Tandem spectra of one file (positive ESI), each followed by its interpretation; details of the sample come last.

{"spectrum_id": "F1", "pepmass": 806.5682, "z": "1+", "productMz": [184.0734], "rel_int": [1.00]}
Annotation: phosphatidylcholine; PC 38:6; C46H80NO8P; [M+H]+.
Annotated peaks: 184.0734: C5H15NO4P+

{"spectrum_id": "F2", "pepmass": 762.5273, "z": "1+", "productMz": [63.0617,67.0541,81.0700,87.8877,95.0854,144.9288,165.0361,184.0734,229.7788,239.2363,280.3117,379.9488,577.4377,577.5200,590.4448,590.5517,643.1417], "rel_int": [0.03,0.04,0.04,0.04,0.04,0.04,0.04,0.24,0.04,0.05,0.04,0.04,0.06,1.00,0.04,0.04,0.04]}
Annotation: Fragments are those of a phosphatidylserine. Mass fits PS 34:1, C40H76NO10P, as [M+H]+.
Annotated peaks: 81.0700: C6H9+ | 239.2363: C16H31O+ | 577.5200: C37H69O4+

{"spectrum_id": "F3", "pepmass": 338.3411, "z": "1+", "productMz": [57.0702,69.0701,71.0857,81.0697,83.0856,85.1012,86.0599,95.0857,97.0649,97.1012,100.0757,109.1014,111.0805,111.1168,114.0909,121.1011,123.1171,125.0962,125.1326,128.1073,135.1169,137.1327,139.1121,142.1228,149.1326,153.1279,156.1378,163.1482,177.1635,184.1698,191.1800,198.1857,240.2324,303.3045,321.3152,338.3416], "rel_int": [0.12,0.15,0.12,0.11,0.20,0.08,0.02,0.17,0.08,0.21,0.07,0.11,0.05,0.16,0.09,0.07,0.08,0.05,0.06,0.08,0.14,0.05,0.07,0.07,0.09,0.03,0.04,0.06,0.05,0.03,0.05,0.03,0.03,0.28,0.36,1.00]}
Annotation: [M+H]+ of FA 22:1 amide, C22H43NO; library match, given at the level the spectrum supports.
Annotated peaks: 57.0702: C4H9+ | 69.0701: C5H9+ | 71.0857: C5H11+ | 81.0697: C6H9+ | 83.0856: C6H11+ | 85.1012: C6H13+ | 86.0599: C4H8NO+ | 95.0857: C7H11+ | 97.0649: C6H9O+ | 97.1012: C7H13+ | 100.0757: C5H10NO+ | 109.1014: C8H13+ | 111.0805: C7H11O+ | 111.1168: C8H15+ | 114.0909: C6H12NO+ | 121.1011: C9H13+ | 123.1171: C9H15+ | 125.0962: C8H13O+ | 125.1326: C9H17+ | 128.1073: C7H14NO+ | 135.1169: C10H15+ | 137.1327: C10H17+ | 139.1121: C9H15O+ | 142.1228: C8H16NO+ | 149.1326: C11H17+ | 153.1279: C10H17O+ | 156.1378: C9H18NO+ | 163.1482: C12H19+ | 177.1635: C13H21+ | 184.1698: C11H22NO+ | 198.1857: C12H24NO+ | 303.3045: C22H39+ | 321.3152: C22H41O+ | 338.3416: C22H44NO+ (precursor)

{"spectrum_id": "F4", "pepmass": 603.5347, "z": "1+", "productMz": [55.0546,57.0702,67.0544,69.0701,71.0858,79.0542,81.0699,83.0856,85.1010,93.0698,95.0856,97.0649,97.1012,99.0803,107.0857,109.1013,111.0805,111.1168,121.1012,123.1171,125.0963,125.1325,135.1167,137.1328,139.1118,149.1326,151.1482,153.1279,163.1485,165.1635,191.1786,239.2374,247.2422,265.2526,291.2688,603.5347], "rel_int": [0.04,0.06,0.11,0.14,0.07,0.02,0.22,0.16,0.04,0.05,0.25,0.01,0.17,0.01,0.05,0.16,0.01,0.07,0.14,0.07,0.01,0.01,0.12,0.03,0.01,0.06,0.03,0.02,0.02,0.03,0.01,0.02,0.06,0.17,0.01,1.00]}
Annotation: The ion is C39H71O4+. Estimated probability 1.00.
Annotated peaks: 55.0546: C4H7+ | 57.0702: C4H9+ | 67.0544: C5H7+ | 69.0701: C5H9+ | 71.0858: C5H11+ | 79.0542: C6H7+ | 81.0699: C6H9+ | 83.0856: C6H11+ | 85.1010: C6H13+ | 93.0698: C7H9+ | 95.0856: C7H11+ | 97.1012: C7H13+ | 107.0857: C8H11+ | 109.1013: C8H13+ | 111.1168: C8H15+ | 121.1012: C9H13+ | 123.1171: C9H15+ | 125.1325: C9H17+ | 135.1167: C10H15+ | 137.1328: C10H17+ | 139.1118: C9H15O+ | 149.1326: C11H17+ | 151.1482: C11H19+ | 153.1279: C10H17O+ | 163.1485: C12H19+ | 165.1635: C12H21+ | 239.2374: C16H31O+ | 247.2422: C18H31+ | 265.2526: C18H33O+ | 291.2688: C20H35O+ | 603.5347: C39H71O4+ (precursor)

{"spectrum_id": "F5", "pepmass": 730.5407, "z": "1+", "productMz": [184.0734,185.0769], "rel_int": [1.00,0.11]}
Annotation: The ion is C40H77NO8P+. Likely class: Glycerophospholipids. Estimated probability 0.99.
Annotated peaks: 184.0734: C5H15NO4P+

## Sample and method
Species: Homo sapiens
Acquired on: Thermo Q Exactive Orbitrap
Genotype: THEM6 knockout 2 (CRISPR)
Strain: 22Rv1
Material: prostate cancer cells
Extract: butanol-methanol 1:1
This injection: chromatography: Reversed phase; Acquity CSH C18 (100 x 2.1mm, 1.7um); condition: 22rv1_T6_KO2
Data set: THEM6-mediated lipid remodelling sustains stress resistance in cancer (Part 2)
